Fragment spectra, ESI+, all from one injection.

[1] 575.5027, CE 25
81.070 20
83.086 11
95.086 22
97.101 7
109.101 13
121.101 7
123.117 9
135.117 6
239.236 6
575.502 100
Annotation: The ion is C37H67O4+. Likely class: Glycerolipids. Observed at 16.2 min.
Peaks:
  575.502 precursor
  239.236 C16H31O+
  135.117 C10H15+
  123.117 C9H15+
  121.101 C9H13+
  109.101 C8H13+
  97.101 C7H13+
  95.086 C7H11+
  83.086 C6H11+
  81.070 C6H9+

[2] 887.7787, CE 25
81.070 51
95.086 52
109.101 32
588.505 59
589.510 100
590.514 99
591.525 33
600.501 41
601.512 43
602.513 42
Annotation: The ion is C55H103N2O6+. This ion alone may not settle the call. Observed at 16.1 min.
Peaks:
  602.513 C38H68NO4+
  600.501 C38H66NO4+
  591.525 C37H69NO4+•
  590.514 C37H68NO4+
  589.510 C37H67NO4+•
  109.101 C8H13+
  95.086 C7H11+
  81.070 C6H9+

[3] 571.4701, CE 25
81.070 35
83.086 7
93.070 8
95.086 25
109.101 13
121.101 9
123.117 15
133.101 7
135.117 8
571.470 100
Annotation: Best ion formula, uncertain: C37H63O4+. Observed at 15.9 min.
Peaks:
  571.470 precursor
  135.117 C10H15+
  133.101 C10H13+
  123.117 C9H15+
  121.101 C9H13+
  109.101 C8H13+
  95.086 C7H11+
  93.070 C7H9+
  83.086 C6H11+
  81.070 C6H9+

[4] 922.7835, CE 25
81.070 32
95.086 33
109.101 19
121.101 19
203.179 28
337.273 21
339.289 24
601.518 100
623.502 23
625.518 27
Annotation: triacylglycerol; TG 56:7; C59H100O6; [M+NH4]+. Observed at 16.1 min.
Peaks:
  625.518 C41H69O4+
  623.502 C41H67O4+
  601.518 C39H69O4+
  339.289 C21H39O3+
  203.179 C15H23+
  121.101 C9H13+
  109.101 C8H13+
  95.086 C7H11+
  81.070 C6H9+

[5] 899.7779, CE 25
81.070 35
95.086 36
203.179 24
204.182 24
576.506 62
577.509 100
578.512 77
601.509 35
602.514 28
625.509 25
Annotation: The ion is C56H103N2O6+. This ion alone may not settle the call. Observed at 16.1 min.
Peaks:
  625.509 C40H67NO4+•
  602.514 C38H68NO4+
  601.509 C38H67NO4+•
  577.509 C36H67NO4+•
  203.179 C15H23+
  95.086 C7H11+
  81.070 C6H9+

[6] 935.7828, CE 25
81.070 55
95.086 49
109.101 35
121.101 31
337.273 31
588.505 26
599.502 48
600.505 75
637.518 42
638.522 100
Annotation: The ion is C59H103N2O6+. This ion alone may not settle the call. Observed at 15.9 min.
Peaks:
  638.522 C37H70N2O6+•
  600.505 C41H64N2O+•
  588.505 C40H64N2O+•
  337.273 C21H37O3+
  121.101 C9H13+
  109.101 C8H13+
  95.086 C7H11+
  81.070 C6H9+

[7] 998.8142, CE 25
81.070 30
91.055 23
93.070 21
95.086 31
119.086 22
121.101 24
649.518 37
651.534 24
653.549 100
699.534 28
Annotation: Level 3: TG 62:11 | C65H104O6 | [M+NH4]+. Observed at 16.1 min.
Peaks:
  699.534 C47H71O4+
  653.549 C43H73O4+
  651.534 C43H71O4+
  649.518 C43H69O4+
  121.101 C9H13+
  119.086 C9H11+
  95.086 C7H11+
  93.070 C7H9+
  91.055 C7H7+
  81.070 C6H9+

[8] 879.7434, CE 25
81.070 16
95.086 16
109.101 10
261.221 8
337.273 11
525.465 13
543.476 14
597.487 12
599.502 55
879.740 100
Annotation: C57H99O6+; most likely C57H98O6 as [M+H]+. No structure assigned. Observed at 15.9 min.
Peaks:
  879.740 precursor
  599.502 C39H67O4+
  597.487 C39H65O4+
  543.476 C36H63O3+
  261.221 C18H29O+
  109.101 C8H13+
  95.086 C7H11+
  81.070 C6H9+

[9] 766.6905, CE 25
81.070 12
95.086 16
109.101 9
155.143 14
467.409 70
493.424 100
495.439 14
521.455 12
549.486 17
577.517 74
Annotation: Level 3: TG 44:1 | C47H88O6 | [M+NH4]+. Observed at 15.7 min.
Peaks:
  577.517 C37H69O4+
  549.486 C35H65O4+
  493.424 C31H57O4+
  467.409 C29H55O4+
  155.143 C10H19O+
  109.101 C8H13+
  95.086 C7H11+
  81.070 C6H9+

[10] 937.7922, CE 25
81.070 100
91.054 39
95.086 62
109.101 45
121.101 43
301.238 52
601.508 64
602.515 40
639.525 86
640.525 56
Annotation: The ion is C59H105N2O6+. This ion alone may not settle the call. Observed at 15.9 min.
Peaks:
  639.525 C41H69NO4+•
  602.515 C38H68NO4+
  601.508 C38H67NO4+•
  301.238 C17H33O4+
  121.101 C9H13+
  109.101 C8H13+
  95.086 C7H11+
  91.054 C7H7+
  81.070 C6H9+

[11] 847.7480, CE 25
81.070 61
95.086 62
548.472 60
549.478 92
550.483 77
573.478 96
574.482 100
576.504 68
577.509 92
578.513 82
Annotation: The ion is C52H99N2O6+. This ion alone may not settle the call. Observed at 16.0 min.
Peaks:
  578.513 C36H68NO4+
  577.509 C36H67NO4+•
  574.482 C36H64NO4+
  573.478 C36H63NO4+•
  550.483 C34H64NO4+
  549.478 C34H63NO4+•
  95.086 C7H11+
  81.070 C6H9+

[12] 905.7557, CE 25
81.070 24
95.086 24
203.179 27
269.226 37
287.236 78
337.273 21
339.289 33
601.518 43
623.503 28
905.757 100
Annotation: C59H101O6+; most likely C59H100O6 as [M+H]+. No structure assigned. Observed at 16.1 min.
Peaks:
  905.757 precursor
  623.503 C41H67O4+
  601.518 C39H69O4+
  339.289 C21H39O3+
  337.273 C21H37O3+
  287.236 C20H31O+
  269.226 C20H29+
  203.179 C15H23+
  95.086 C7H11+
  81.070 C6H9+

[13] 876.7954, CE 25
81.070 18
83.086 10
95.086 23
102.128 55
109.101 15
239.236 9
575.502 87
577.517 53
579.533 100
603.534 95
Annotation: The ion is C55H106NO6+. Likely class: Glycerolipids. Observed at 15.7 min.
Peaks:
  603.534 C39H71O4+
  579.533 C37H71O4+
  575.502 C37H67O4+
  109.101 C8H13+
  95.086 C7H11+
  83.086 C6H11+
  81.070 C6H9+

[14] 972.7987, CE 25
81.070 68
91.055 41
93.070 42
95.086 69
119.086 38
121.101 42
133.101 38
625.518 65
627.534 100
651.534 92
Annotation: triacylglycerol; TG 60:10; C63H102O6; [M+NH4]+. Observed at 16.0 min.
Peaks:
  651.534 C43H71O4+
  627.534 C41H71O4+
  625.518 C41H69O4+
  133.101 C10H13+
  121.101 C9H13+
  119.086 C9H11+
  95.086 C7H11+
  93.070 C7H9+
  91.055 C7H7+
  81.070 C6H9+

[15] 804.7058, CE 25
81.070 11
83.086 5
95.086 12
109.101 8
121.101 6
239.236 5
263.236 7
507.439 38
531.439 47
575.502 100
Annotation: Level 3: TG 47:3 | C50H90O6 | [M+NH4]+. Only the total of carbons and double bonds is known. Observed at 15.7 min.
Peaks:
  531.439 C34H59O4+
  507.439 C32H59O4+
  121.101 C9H13+
  109.101 C8H13+
  95.086 C7H11+
  83.086 C6H11+
  81.070 C6H9+

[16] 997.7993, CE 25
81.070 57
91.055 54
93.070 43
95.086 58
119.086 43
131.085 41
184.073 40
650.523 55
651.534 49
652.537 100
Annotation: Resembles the [M+NH4]+ spectrum of TG 62:12 (m/z 996.8015); the precursor differs by +N -CH. (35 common, 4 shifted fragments) That gives C64H101NO6 ([M+NH4]+). The link is tentative. Observed at 15.9 min.
Peaks:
  652.537 C38H72N2O6+•
  650.523 C38H70N2O6+•
  184.073 C9H12O4+•
  131.085 C10H11+
  119.086 C9H11+
  95.086 C7H11+
  93.070 C7H9+
  91.055 C7H7+

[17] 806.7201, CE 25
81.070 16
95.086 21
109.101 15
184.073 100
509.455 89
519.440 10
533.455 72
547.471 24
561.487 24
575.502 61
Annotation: Lipid: TG 47:2 (C50H92O6, [M+NH4]+). Observed at 16.0 min.
Peaks:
  575.502 C37H67O4+
  561.487 C36H65O4+
  547.471 C35H63O4+
  533.455 C34H61O4+
  519.440 C33H59O4+
  509.455 C32H61O4+
  109.101 C8H13+
  95.086 C7H11+
  81.070 C6H9+

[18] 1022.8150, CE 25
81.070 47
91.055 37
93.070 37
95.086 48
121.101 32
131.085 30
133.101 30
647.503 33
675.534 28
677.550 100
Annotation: Best ion formula, uncertain: C67H108NO6+. Observed at 15.8 min.
Peaks:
  677.550 C45H73O4+
  675.534 C45H71O4+
  647.503 C43H67O4+
  133.101 C10H13+
  131.085 C10H11+
  121.101 C9H13+
  95.086 C7H11+
  93.070 C7H9+
  91.055 C7H7+
  81.070 C6H9+

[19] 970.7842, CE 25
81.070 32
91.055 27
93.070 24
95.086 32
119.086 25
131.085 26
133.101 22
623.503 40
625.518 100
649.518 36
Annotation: triacylglycerol; TG 60:11; C63H100O6; [M+NH4]+. Observed at 15.8 min.
Peaks:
  649.518 C43H69O4+
  625.518 C41H69O4+
  623.503 C41H67O4+
  133.101 C10H13+
  131.085 C10H11+
  119.086 C9H11+
  95.086 C7H11+
  93.070 C7H9+
  91.055 C7H7+
  81.070 C6H9+

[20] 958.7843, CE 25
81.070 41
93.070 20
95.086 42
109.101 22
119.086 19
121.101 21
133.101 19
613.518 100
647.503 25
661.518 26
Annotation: Level 3: TG 59:10 | C62H100O6 | [M+NH4]+. Observed at 15.8 min.
Peaks:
  661.518 C44H69O4+
  647.503 C43H67O4+
  613.518 C40H69O4+
  133.101 C10H13+
  121.101 C9H13+
  119.086 C9H11+
  109.101 C8H13+
  95.086 C7H11+
  93.070 C7H9+
  81.070 C6H9+

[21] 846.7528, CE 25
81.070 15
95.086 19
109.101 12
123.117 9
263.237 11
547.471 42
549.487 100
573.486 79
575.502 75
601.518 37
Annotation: Level 3: TG 50:3 | C53H96O6 | [M+NH4]+. Observed at 16.2 min.
Peaks:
  601.518 C39H69O4+
  575.502 C37H67O4+
  573.486 C37H65O4+
  549.487 C35H65O4+
  547.471 C35H63O4+
  263.237 C18H31O+
  123.117 C9H15+
  109.101 C8H13+
  95.086 C7H11+
  81.070 C6H9+

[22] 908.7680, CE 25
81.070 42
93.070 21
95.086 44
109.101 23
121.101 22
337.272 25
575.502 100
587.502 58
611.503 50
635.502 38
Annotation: triacylglycerol; TG 55:7; C58H98O6; [M+NH4]+. Observed at 15.9 min.
Peaks:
  635.502 C42H67O4+
  611.503 C40H67O4+
  587.502 C38H67O4+
  575.502 C37H67O4+
  121.101 C9H13+
  109.101 C8H13+
  95.086 C7H11+
  93.070 C7H9+
  81.070 C6H9+

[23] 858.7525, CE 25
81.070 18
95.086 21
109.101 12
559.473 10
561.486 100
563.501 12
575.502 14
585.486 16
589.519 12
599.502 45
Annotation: [M+NH4]+ of TG 51:4, C54H96O6 (rule-based lipid annotation). Observed at 16.1 min.
Peaks:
  599.502 C39H67O4+
  589.519 C38H69O4+
  575.502 C37H67O4+
  561.486 C36H65O4+
  559.473 C36H63O4+
  109.101 C8H13+
  95.086 C7H11+
  81.070 C6H9+

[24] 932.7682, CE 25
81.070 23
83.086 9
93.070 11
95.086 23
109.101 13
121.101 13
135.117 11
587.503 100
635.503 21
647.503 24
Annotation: Lipid: TG 57:9 (C60H98O6, [M+NH4]+). Observed at 15.7 min.
Peaks:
  647.503 C43H67O4+
  635.503 C42H67O4+
  587.503 C38H67O4+
  135.117 C10H15+
  121.101 C9H13+
  109.101 C8H13+
  95.086 C7H11+
  93.070 C7H9+
  83.086 C6H11+
  81.070 C6H9+

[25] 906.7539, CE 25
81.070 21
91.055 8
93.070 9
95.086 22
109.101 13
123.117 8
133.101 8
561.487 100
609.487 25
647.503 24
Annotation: [M+NH4]+ of TG 55:8, C58H96O6 (rule-based lipid annotation). Observed at 15.7 min.
Peaks:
  647.503 C43H67O4+
  609.487 C40H65O4+
  561.487 C36H65O4+
  133.101 C10H13+
  123.117 C9H15+
  109.101 C8H13+
  95.086 C7H11+
  93.070 C7H9+
  91.055 C7H7+
  81.070 C6H9+

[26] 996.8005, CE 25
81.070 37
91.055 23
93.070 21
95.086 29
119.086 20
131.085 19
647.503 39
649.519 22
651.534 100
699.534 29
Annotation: [M+NH4]+ of TG 62:12, C65H102O6 (rule-based lipid annotation). Observed at 15.7 min.
Peaks:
  699.534 C47H71O4+
  651.534 C43H71O4+
  649.519 C43H69O4+
  647.503 C43H67O4+
  131.085 C10H11+
  119.086 C9H11+
  95.086 C7H11+
  93.070 C7H9+
  91.055 C7H7+
  81.070 C6H9+

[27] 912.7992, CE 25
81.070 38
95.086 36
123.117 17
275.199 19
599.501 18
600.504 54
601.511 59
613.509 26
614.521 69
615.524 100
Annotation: The ion is C58H106NO6+. Observed at 16.1 min.
Peaks:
  615.524 C39H69NO4+•
  613.509 C39H67NO4+•
  123.117 C9H15+
  95.086 C7H11+
  81.070 C6H9+

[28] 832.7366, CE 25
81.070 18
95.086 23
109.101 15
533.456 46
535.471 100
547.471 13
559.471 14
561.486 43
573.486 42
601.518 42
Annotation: Level 3: TG 49:3 | C52H94O6 | [M+NH4]+. Observed at 16.0 min.
Peaks:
  601.518 C39H69O4+
  573.486 C37H65O4+
  561.486 C36H65O4+
  559.471 C36H63O4+
  547.471 C35H63O4+
  535.471 C34H63O4+
  533.456 C34H61O4+
  109.101 C8H13+
  95.086 C7H11+
  81.070 C6H9+

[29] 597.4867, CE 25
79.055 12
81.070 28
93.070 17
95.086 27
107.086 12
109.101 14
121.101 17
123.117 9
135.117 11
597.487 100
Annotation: Best ion formula, uncertain: C39H65O4+. Observed at 15.9 min.
Peaks:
  597.487 precursor
  135.117 C10H15+
  123.117 C9H15+
  121.101 C9H13+
  109.101 C8H13+
  107.086 C8H11+
  95.086 C7H11+
  93.070 C7H9+
  81.070 C6H9+
  79.055 C6H7+

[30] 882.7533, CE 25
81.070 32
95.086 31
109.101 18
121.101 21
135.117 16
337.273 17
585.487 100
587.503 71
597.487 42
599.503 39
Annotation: [M+NH4]+ of TG 53:6, C56H96O6 (rule-based lipid annotation). Observed at 15.7 min.
Peaks:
  599.503 C39H67O4+
  597.487 C39H65O4+
  587.503 C38H67O4+
  585.487 C38H65O4+
  337.273 C21H37O3+
  135.117 C10H15+
  121.101 C9H13+
  109.101 C8H13+
  95.086 C7H11+
  81.070 C6H9+

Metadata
Species: Mus musculus
Acquired on: Thermo Q Exactive Plus Orbitrap
Method: positive mode, reversed phase C18
Treatment: 24 h fasting, no NAC
Genotype: wild type
Material: liver
Sample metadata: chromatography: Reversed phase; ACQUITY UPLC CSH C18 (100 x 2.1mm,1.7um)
Data set: Lipidomics study on the effect of LBP protein on hepatic lipid composition in mice
Repository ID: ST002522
